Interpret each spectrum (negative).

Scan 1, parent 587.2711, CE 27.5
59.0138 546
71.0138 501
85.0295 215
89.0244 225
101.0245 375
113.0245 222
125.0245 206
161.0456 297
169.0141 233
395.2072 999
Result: The ion is C28H43O13-. Likely class: Prenol lipids. Confidence 0.95.
Peaks: 395.2072 C21H31O7-; 169.0141 C7H5O5-; 161.0456 C6H9O5-; 125.0245 C6H5O3-; 113.0245 C5H5O3-; 101.0245 C4H5O3-; 89.0244 C3H5O3-; 85.0295 C4H5O2-; 71.0138 C3H3O2-; 59.0138 C2H3O2-

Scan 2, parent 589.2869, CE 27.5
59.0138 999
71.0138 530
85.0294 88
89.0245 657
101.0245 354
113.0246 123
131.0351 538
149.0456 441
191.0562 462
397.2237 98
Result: The ion is C28H45O13-. Confidence 0.99.
Peaks: 397.2237 C21H33O7-; 191.0562 C7H11O6-; 149.0456 C5H9O5-; 131.0351 C5H7O4-; 113.0246 C5H5O3-; 101.0245 C4H5O3-; 89.0245 C3H5O3-; 85.0294 C4H5O2-; 71.0138 C3H3O2-; 59.0138 C2H3O2-

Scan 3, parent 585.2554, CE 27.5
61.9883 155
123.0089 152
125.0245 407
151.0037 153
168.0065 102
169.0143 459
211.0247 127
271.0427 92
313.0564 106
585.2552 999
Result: The ion is C28H41O13-. Confidence 0.94.
Peaks: 585.2552 precursor; 313.0564 C13H13O9-; 211.0247 C9H7O6-; 169.0143 C7H5O5-; 168.0065 C7H4O5-•; 125.0245 C6H5O3-

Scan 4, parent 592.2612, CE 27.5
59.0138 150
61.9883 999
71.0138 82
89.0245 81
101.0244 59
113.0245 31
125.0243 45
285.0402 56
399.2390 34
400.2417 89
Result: Precursor ion composition C26H42NO14-; no structure assigned.
Peaks: 285.0402 C15H9O6-; 125.0243 C6H5O3-; 101.0244 C4H5O3-; 89.0245 C3H5O3-; 71.0138 C3H3O2-; 59.0138 C2H3O2-

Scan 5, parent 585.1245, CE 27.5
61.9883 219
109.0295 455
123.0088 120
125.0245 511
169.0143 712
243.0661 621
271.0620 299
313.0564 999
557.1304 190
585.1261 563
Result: The ion is C28H25O14-. Confidence 1.00.
Peaks: 585.1261 precursor; 557.1304 C27H25O13- (CO lost); 313.0564 C13H13O9-; 271.0620 C15H11O5-; 243.0661 C14H11O4-; 169.0143 C7H5O5-; 125.0245 C6H5O3-; 109.0295 C6H5O2-

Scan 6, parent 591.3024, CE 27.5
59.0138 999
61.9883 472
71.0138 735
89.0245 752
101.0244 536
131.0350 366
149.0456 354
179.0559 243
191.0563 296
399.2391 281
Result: The ion is C28H47O13-. Confidence 0.99.
Peaks: 399.2391 C21H35O7-; 191.0563 C7H11O6-; 179.0559 C6H11O6-; 149.0456 C5H9O5-; 131.0350 C5H7O4-; 101.0244 C4H5O3-; 89.0245 C3H5O3-; 71.0138 C3H3O2-; 59.0138 C2H3O2-

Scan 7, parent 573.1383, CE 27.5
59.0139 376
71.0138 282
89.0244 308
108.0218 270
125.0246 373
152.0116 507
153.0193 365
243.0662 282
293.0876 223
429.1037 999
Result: The ion is C25H30ClO13-. Confidence 0.91.
Peaks: 429.1037 C18H21O12-; 293.0876 C11H17O9-; 243.0662 C14H11O4-; 153.0193 C7H5O4-; 152.0116 C7H4O4-•; 125.0246 C6H5O3-; 108.0218 C6H4O2-•; 89.0244 C3H5O3-; 71.0138 C3H3O2-; 59.0139 C2H3O2-

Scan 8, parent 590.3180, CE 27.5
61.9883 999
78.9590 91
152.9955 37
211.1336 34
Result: No confident match or formula.

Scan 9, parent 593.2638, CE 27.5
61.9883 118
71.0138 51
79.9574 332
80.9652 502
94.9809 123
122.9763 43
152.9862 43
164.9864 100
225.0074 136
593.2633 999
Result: The ion is C27H45O12S-. Confidence 0.97.
Peaks: 593.2633 precursor; 225.0074 C6H9O7S-; 164.9864 C4H5O5S-; 152.9862 C3H5O5S-; 122.9763 C2H3O4S-; 94.9809 CH3O3S-; 80.9652 HO3S-; 71.0138 C3H3O2-

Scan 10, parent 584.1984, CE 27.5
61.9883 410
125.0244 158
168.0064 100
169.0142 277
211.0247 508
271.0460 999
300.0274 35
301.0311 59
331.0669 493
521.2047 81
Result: The ion is C26H34NO14-. Confidence 0.95.
Peaks: 331.0669 C13H15O10-; 271.0460 C11H11O8-; 211.0247 C9H7O6-; 169.0142 C7H5O5-; 168.0064 C7H4O5-•; 125.0244 C6H5O3-

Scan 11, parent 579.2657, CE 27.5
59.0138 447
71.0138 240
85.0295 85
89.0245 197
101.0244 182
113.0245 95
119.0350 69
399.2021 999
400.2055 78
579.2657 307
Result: Formula only (level 4): C25H42O12, [M+HCOO]-.
Peaks: 579.2657 precursor; 399.2021 C20H31O8-; 119.0350 C4H7O4-; 113.0245 C5H5O3-; 101.0244 C4H5O3-; 89.0245 C3H5O3-; 85.0295 C4H5O2-; 71.0138 C3H3O2-; 59.0138 C2H3O2-

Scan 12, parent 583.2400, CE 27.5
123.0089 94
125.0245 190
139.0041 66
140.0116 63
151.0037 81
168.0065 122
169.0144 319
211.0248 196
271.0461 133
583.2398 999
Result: Ion formula probably C28H39O13-. Confidence 0.85.
Peaks: 583.2398 precursor; 271.0461 C11H11O8-; 211.0248 C9H7O6-; 169.0144 C7H5O5-; 168.0065 C7H4O5-•; 140.0116 C6H4O4-•; 125.0245 C6H5O3-

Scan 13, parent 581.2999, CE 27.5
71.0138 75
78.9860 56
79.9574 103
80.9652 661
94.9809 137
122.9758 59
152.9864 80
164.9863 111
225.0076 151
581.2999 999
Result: Likely formula C27H50O11S ([M-H]-, ion C27H49O11S-). Likely class: Glycerolipids. Confidence 0.99.
Peaks: 581.2999 precursor; 225.0076 C6H9O7S-; 164.9863 C4H5O5S-; 152.9864 C3H5O5S-; 122.9758 C2H3O4S-; 94.9809 CH3O3S-; 80.9652 HO3S-; 78.9860 CH3O2S-; 71.0138 C3H3O2-

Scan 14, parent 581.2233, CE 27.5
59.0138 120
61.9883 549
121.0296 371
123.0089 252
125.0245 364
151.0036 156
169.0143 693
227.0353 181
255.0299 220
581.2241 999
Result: The ion is C28H37O13-. Confidence 1.00.
Peaks: 581.2241 precursor; 227.0353 C13H7O4-; 169.0143 C7H5O5-; 125.0245 C6H5O3-; 121.0296 C7H5O2-; 59.0138 C2H3O2-

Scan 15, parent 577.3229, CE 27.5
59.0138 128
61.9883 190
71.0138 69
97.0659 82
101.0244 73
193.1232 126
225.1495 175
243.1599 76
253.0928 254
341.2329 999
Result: The ion is C28H49O12-. Confidence 0.95.
Peaks: 341.2329 C19H33O5-; 253.0928 C9H17O8-; 243.1599 C13H23O4-; 225.1495 C13H21O3-; 193.1232 C12H17O2-; 101.0244 C4H5O3-; 97.0659 C6H9O-; 71.0138 C3H3O2-; 59.0138 C2H3O2-

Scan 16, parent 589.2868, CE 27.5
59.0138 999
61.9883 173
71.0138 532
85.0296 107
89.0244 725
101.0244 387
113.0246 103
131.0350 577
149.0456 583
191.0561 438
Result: The ion is C28H45O13-. Confidence 0.99.
Peaks: 191.0561 C7H11O6-; 149.0456 C5H9O5-; 131.0350 C5H7O4-; 113.0246 C5H5O3-; 101.0244 C4H5O3-; 89.0244 C3H5O3-; 85.0296 C4H5O2-; 71.0138 C3H3O2-; 59.0138 C2H3O2-

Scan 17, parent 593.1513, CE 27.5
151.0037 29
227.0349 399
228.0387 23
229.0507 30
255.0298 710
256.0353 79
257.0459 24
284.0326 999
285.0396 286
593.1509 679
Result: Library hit: kaempferol-3-O-rutinoside; C27H30O15; [M-H]-; C1(O)C(COC2OC(C)C(O)C(O)C2O)OC(Oc2c(-c3ccc(O)cc3)oc3cc(O)cc(O)c3c2=O)C(O)C1O. Alternative with the same formula: Kaempferol-7-O-neohesperidoside (CC1OC(OC2C(Oc3cc(O)c4c(=O)c(O)c(-c5ccc(O)cc5)oc4c3)OC(CO)C(O)C2O)C(O)C(O)C1O). Class: Phenylpropanoids and polyketides > Flavonoids.
Peaks: 593.1509 precursor; 284.0326 C15H8O6-•; 257.0459 C14H9O5-; 229.0507 C13H9O4-; 227.0349 C13H7O4-

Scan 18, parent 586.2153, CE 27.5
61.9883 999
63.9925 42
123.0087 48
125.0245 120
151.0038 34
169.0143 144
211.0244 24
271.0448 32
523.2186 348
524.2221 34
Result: Unknown.

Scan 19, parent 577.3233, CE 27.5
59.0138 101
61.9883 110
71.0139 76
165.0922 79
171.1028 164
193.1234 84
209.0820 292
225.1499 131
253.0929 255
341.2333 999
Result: The ion is C28H49O12-. Confidence 0.95.
Peaks: 341.2333 C19H33O5-; 253.0929 C9H17O8-; 225.1499 C13H21O3-; 209.0820 C11H13O4-; 193.1234 C12H17O2-; 171.1028 C9H15O3-; 165.0922 C10H13O2-; 71.0139 C3H3O2-; 59.0138 C2H3O2-

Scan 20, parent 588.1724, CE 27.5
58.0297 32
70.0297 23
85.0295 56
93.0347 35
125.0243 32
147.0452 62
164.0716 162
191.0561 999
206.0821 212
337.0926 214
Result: Formula C28H31NO13 ([M-H]-), rings plus double bonds: 14. No structure assigned.
Peaks: 337.0926 C16H17O8-; 206.0821 C11H12NO3-; 191.0561 C7H11O6-; 164.0716 C9H10NO2-; 147.0452 C9H7O2-; 85.0295 C4H5O2-

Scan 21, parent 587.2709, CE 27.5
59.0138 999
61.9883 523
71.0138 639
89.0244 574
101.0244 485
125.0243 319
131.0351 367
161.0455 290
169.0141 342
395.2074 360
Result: The ion is C28H43O13-. Likely class: Prenol lipids. Confidence 0.95.
Peaks: 395.2074 C21H31O7-; 169.0141 C7H5O5-; 161.0455 C6H9O5-; 131.0351 C5H7O4-; 125.0243 C6H5O3-; 101.0244 C4H5O3-; 89.0244 C3H5O3-; 71.0138 C3H3O2-; 59.0138 C2H3O2-

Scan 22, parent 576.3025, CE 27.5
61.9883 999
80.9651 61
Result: No annotation.

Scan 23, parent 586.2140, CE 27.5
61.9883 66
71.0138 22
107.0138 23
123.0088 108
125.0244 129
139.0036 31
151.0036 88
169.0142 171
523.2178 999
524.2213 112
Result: Precursor ion composition C26H36NO14-; no structure assigned.
Peaks: 169.0142 C7H5O5-; 125.0244 C6H5O3-

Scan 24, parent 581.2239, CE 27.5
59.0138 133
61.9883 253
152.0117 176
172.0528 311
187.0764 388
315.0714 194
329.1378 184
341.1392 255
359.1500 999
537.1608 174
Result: The ion is C28H37O13-. Confidence 0.96.
Peaks: 537.1608 C25H29O13- (C3H8 lost); 359.1500 C20H23O6-; 341.1392 C20H21O5-; 187.0764 C12H11O2-; 172.0528 C11H8O2-•; 152.0117 C7H4O4-•; 59.0138 C2H3O2-

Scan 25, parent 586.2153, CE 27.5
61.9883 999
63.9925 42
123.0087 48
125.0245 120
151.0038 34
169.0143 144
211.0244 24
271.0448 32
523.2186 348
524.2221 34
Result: Unknown.

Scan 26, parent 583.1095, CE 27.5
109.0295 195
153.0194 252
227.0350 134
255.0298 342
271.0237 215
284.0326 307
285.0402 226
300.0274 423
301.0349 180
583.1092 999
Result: Likely formula C28H24O14 ([M-H]-, ion C28H23O14-). Likely class: Flavonoids. Confidence 0.95.
Candidates for C28H24O14 [M-H]-, with the chance of each: quercetin 3-(6''-p-hydroxybenzoylgalactoside), O=C(OCC1OC(Oc2c(-c3ccc(O)c(O)c3)oc3cc(O)cc(O)c3c2=O)C(O)C(O)C1O)c1ccc(O)cc1 (14%); O=C(OC1C(Oc2c(-c3ccc(O)c(O)c3)oc3cc(O)cc(O)c3c2=O)OC(CO)C(O)C1O)c1ccc(O)cc1 (in silico) (12%); other (74%)
Peaks: 583.1092 precursor; 301.0349 C15H9O7-; 300.0274 C15H8O7-•; 285.0402 C15H9O6-; 284.0326 C15H8O6-•; 227.0350 C13H7O4-; 153.0194 C7H5O4-; 109.0295 C6H5O2-

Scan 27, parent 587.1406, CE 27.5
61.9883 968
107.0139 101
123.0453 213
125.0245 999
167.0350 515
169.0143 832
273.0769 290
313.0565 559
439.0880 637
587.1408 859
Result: The ion is C28H27O14-. Likely class: Flavonoids. Confidence 1.00.
Peaks: 587.1408 precursor; 439.0880 C19H19O12-; 313.0565 C13H13O9-; 273.0769 C15H13O5-; 169.0143 C7H5O5-; 167.0350 C8H7O4-; 125.0245 C6H5O3-; 123.0453 C7H7O2-

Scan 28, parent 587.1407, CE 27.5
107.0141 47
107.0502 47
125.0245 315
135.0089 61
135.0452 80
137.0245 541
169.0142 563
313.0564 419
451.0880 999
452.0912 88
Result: Likely formula C28H28O14 ([M-H]-, ion C28H27O14-). Confidence 0.99.
Peaks: 451.0880 C20H19O12-; 313.0564 C13H13O9-; 169.0142 C7H5O5-; 137.0245 C7H5O3-; 135.0452 C8H7O2-; 125.0245 C6H5O3-; 107.0502 C7H7O-

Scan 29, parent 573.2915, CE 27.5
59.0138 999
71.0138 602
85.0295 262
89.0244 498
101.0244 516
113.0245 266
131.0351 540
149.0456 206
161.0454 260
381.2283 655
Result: The ion is C28H45O12-. Likely class: Prenol lipids. Confidence 0.98.
Peaks: 381.2283 C21H33O6-; 161.0454 C6H9O5-; 149.0456 C5H9O5-; 131.0351 C5H7O4-; 113.0245 C5H5O3-; 101.0244 C4H5O3-; 89.0244 C3H5O3-; 85.0295 C4H5O2-; 71.0138 C3H3O2-; 59.0138 C2H3O2-

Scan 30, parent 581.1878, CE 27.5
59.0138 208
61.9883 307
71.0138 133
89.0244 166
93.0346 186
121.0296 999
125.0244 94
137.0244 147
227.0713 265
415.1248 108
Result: The ion is C27H33O14-. Confidence 0.97.
Peaks: 415.1248 C18H23O11-; 227.0713 C14H11O3-; 137.0244 C7H5O3-; 125.0244 C6H5O3-; 121.0296 C7H5O2-; 93.0346 C6H5O-; 89.0244 C3H5O3-; 71.0138 C3H3O2-; 59.0138 C2H3O2-

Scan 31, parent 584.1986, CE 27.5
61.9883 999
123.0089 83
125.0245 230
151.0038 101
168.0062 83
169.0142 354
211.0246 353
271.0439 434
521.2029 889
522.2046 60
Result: The ion is C26H34NO14-. Confidence 0.95.
Peaks: 211.0246 C9H7O6-; 169.0142 C7H5O5-; 125.0245 C6H5O3-

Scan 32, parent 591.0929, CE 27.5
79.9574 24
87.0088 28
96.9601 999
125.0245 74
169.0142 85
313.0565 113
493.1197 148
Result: Unknown.

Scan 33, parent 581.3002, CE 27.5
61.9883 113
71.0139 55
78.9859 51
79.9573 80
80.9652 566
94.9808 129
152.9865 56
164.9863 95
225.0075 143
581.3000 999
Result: The ion is C27H49O11S-. Likely class: Glycerolipids. Confidence 0.99.
Peaks: 581.3000 precursor; 225.0075 C6H9O7S-; 164.9863 C4H5O5S-; 152.9865 C3H5O5S-; 94.9808 CH3O3S-; 80.9652 HO3S-; 78.9859 CH3O2S-; 71.0139 C3H3O2-

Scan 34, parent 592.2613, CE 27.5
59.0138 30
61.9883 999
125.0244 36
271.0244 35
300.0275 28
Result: Level 4: C26H42NO14-.

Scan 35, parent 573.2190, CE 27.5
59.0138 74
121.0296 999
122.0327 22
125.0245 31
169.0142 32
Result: Ion formula probably C26H37O14-. Confidence 0.78.
Peaks: 121.0296 C7H5O2-; 59.0138 C2H3O2-

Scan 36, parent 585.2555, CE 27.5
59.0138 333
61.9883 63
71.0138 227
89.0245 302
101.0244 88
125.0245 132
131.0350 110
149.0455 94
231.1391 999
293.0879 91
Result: The ion is C28H41O13-. Confidence 0.99.
Peaks: 293.0879 C11H17O9-; 231.1391 C15H19O2-; 149.0455 C5H9O5-; 131.0350 C5H7O4-; 125.0245 C6H5O3-; 101.0244 C4H5O3-; 89.0245 C3H5O3-; 71.0138 C3H3O2-; 59.0138 C2H3O2-

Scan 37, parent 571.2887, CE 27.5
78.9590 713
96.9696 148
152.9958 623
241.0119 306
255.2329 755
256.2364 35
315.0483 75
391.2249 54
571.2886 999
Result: Lipid: LPI 16:0 (C25H49O12P, [M-H]-).
Peaks: 571.2886 precursor; 391.2249 C19H36O6P-; 315.0483 C9H16O10P-; 255.2329 C16H31O2-; 241.0119 C6H10O8P-; 152.9958 C3H6O5P-; 96.9696 H2O4P-; 78.9590 O3P-

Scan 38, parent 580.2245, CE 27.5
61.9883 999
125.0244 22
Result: Formula only (level 4): ion C24H38NO15-; adduct uncertain.

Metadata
Species named by the depositors: Toxicodendron succedaneum
MS platform: Q Exactive
Dataset: Reference metabolome of Toxicodendron succedaneum, several tissues, redundant spectra removed
